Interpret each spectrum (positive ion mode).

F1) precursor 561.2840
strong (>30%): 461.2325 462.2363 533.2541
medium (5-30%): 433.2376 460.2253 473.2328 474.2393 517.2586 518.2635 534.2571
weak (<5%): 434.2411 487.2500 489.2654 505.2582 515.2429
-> Unassigned. Retention 35.8 min.

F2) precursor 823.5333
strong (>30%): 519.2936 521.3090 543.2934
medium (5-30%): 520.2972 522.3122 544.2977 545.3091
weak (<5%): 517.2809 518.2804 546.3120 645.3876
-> Unassigned. Retention 37.0 min.

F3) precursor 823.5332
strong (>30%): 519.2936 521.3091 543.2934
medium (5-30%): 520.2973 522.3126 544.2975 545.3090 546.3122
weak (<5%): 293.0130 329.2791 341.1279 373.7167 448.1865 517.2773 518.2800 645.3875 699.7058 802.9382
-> No confident match or formula. Retention 36.9 min.

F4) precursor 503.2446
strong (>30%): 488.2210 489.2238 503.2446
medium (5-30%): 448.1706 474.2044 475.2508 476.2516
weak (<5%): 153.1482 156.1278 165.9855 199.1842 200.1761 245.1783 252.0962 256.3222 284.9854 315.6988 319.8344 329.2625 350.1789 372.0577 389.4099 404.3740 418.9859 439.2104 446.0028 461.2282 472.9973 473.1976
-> No annotation. Retention 36.7 min.

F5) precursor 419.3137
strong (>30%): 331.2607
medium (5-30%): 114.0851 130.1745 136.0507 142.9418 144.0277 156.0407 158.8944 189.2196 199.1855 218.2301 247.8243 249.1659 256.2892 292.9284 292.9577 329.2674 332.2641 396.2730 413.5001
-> Unassigned. Retention 36.0 min.

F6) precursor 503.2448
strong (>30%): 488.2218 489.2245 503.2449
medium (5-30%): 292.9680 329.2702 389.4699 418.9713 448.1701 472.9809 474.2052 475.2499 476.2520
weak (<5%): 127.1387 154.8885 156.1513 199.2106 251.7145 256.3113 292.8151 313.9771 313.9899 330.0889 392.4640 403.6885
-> Unassigned. Retention 36.8 min.

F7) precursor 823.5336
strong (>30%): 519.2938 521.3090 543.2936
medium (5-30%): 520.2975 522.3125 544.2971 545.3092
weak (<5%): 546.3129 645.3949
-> Unassigned. Retention 37.1 min.

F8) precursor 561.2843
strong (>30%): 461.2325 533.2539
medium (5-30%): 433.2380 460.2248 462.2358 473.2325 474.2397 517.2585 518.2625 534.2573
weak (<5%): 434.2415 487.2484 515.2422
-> Not annotated. Retention 35.8 min.

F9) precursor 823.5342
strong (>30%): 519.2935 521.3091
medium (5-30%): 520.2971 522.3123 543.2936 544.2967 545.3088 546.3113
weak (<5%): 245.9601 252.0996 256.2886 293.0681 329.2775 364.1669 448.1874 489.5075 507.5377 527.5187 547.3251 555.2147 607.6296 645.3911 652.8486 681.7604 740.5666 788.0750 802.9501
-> No annotation. Retention 36.9 min.

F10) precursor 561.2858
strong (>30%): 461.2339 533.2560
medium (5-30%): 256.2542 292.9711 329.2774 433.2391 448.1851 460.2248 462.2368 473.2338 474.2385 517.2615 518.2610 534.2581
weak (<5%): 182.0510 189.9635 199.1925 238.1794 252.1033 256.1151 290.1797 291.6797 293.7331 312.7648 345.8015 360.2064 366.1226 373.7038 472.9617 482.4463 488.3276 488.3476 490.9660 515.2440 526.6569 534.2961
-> Not annotated. Retention 36.6 min.

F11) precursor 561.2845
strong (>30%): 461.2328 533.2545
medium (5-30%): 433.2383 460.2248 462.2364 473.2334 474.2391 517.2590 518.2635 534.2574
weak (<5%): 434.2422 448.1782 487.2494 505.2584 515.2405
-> Not annotated. Retention 35.8 min.

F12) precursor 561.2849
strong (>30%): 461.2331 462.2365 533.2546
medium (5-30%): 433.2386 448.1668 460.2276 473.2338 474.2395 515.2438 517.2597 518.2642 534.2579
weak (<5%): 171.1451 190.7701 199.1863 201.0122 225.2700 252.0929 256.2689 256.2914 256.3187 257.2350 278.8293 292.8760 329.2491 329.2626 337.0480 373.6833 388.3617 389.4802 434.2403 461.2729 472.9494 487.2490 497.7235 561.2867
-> Not annotated. Retention 36.0 min.

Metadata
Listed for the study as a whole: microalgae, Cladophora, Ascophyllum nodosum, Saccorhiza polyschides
Acquired on: LTQ Orbitrap
Extract: ethyl acetate
Project: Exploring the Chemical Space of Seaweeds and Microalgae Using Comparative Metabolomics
Tags: microalgae, seaweed, comparative metabolomics, chemical diversity
